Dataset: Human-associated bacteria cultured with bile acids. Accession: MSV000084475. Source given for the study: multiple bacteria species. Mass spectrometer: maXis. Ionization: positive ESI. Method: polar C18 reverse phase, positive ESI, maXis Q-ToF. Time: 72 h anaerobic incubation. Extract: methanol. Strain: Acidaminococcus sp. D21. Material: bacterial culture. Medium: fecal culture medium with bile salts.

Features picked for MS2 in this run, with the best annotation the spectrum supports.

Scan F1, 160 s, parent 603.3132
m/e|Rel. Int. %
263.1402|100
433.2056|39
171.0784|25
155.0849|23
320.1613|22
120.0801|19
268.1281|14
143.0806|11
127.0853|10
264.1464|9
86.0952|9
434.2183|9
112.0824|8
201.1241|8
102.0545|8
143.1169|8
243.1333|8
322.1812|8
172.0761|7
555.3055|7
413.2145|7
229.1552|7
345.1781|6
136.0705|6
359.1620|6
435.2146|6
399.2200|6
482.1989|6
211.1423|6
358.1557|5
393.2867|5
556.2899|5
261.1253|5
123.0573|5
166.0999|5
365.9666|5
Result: C29H43N6O8+; most likely C29H42N6O8 as [M+H]+. No structure assigned. Likely class: Carboxylic acids and derivatives.
Annotated peaks: 102.0545 C4H8NO2+; 120.0801 C8H10N+; 172.0761 C11H10NO+; 201.1241 C9H17N2O3+; 229.1552 C11H21N2O3+; 261.1253 C14H17N2O3+; 263.1402 C14H19N2O3+; 320.1613 C16H22N3O4+; 322.1812 C21H24NO2+; 345.1781 C14H25N4O6+; 359.1620 C19H23N2O5+; 433.2056 C16H29N6O8+; 434.2183 C23H32NO7+; 435.2146 C22H31N2O7+

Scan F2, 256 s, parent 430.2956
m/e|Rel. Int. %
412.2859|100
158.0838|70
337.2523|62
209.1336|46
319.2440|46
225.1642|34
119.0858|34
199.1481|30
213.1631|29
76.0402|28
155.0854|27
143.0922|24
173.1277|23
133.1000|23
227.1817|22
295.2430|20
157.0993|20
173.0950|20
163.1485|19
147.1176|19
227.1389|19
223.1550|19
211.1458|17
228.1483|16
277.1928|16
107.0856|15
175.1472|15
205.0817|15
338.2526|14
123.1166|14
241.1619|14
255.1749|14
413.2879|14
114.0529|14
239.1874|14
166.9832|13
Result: Ion formula C26H40NO4+; adduct and structure open.
Annotated peaks: 76.0402 C2H6NO2+; 107.0856 C8H11+; 119.0858 C9H11+; 123.1166 C9H15+; 147.1176 C11H15+; 155.0854 C12H11+; 163.1485 C12H19+; 199.1481 C15H19+; 209.1336 C16H17+; 213.1631 C16H21+; 225.1642 C17H21+; 255.1749 C18H23O+; 295.2430 C22H31+; 319.2440 C24H31+; 337.2523 C24H33O+; 412.2859 C26H38NO3+

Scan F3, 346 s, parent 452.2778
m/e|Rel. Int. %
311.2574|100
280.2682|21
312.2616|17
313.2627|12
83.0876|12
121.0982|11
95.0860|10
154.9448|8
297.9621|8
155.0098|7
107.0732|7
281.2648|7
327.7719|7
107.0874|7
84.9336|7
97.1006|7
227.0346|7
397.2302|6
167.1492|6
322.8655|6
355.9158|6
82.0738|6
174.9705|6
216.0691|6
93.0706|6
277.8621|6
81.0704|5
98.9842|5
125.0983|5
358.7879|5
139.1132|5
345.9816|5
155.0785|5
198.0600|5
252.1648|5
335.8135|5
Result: lysophosphatidylethanolamine; LPE 16:1; C21H42NO7P; [M+H]+.
Annotated peaks: 81.0704 C6H9+; 93.0706 C7H9+; 95.0860 C7H11+; 97.1006 C7H13+; 98.9842 H4O4P+; 311.2574 C19H35O3+

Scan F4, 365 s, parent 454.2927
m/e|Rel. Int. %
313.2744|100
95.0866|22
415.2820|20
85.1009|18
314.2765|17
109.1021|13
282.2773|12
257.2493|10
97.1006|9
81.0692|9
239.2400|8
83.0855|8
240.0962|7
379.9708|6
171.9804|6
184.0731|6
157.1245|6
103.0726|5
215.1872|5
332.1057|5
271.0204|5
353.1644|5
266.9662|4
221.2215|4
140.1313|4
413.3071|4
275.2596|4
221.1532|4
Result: Ion formula C21H45NO7P+; adduct and structure open. Likely class: Glycerophospholipids.
Annotated peaks: 81.0692 C6H9+; 83.0855 C6H11+; 85.1009 C6H13+; 95.0866 C7H11+; 97.1006 C7H13+; 109.1021 C8H13+; 184.0731 C5H15NO4P+; 221.1532 C14H21O2+; 257.2493 C16H33O2+; 275.2596 C16H35O3+; 313.2744 C19H37O3+; 415.2820 C19H44O7P+

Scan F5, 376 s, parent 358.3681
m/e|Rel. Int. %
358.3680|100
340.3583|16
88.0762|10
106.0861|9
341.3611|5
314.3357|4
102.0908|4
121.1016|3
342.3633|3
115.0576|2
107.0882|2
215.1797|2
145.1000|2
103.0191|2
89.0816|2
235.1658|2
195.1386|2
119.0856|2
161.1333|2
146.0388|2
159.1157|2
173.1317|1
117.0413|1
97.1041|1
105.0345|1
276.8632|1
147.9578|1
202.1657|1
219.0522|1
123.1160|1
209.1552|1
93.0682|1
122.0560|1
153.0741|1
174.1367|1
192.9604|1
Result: Ion formula C22H48NO2+; adduct and structure open.
Ranked candidates for C22H44O2 [M+NH4]+: 0.23 behenic-acid, CCCCCCCCCCCCCCCCCCCCCC(=O)O; 0.77 other
Annotated peaks: 88.0762 C4H10NO+; 102.0908 C5H12NO+; 106.0861 C4H12NO2+; 121.1016 C9H13+; 340.3583 C22H46NO+; 358.3680 precursor

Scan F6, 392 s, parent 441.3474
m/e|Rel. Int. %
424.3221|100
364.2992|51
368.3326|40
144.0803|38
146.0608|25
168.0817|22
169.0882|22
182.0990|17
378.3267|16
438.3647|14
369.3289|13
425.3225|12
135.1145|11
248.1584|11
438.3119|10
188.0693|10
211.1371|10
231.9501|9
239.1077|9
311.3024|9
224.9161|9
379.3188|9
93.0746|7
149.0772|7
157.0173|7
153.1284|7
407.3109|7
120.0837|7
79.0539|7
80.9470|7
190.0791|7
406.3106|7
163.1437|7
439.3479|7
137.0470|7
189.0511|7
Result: Best ion formula, uncertain: C28H45N2O2+.
Annotated peaks: 79.0539 C6H7+; 144.0803 C10H10N+; 146.0608 C9H8NO+; 153.1284 C10H17O+; 163.1437 C7H19N2O2+; 168.0817 C12H10N+; 169.0882 C12H11N+•; 239.1077 C16H15O2+; 364.2992 C26H38N+; 368.3326 C26H42N+; 369.3289 C25H41N2+; 378.3267 C23H42N2O2+•; 406.3106 C28H40NO+; 424.3221 C28H42NO2+
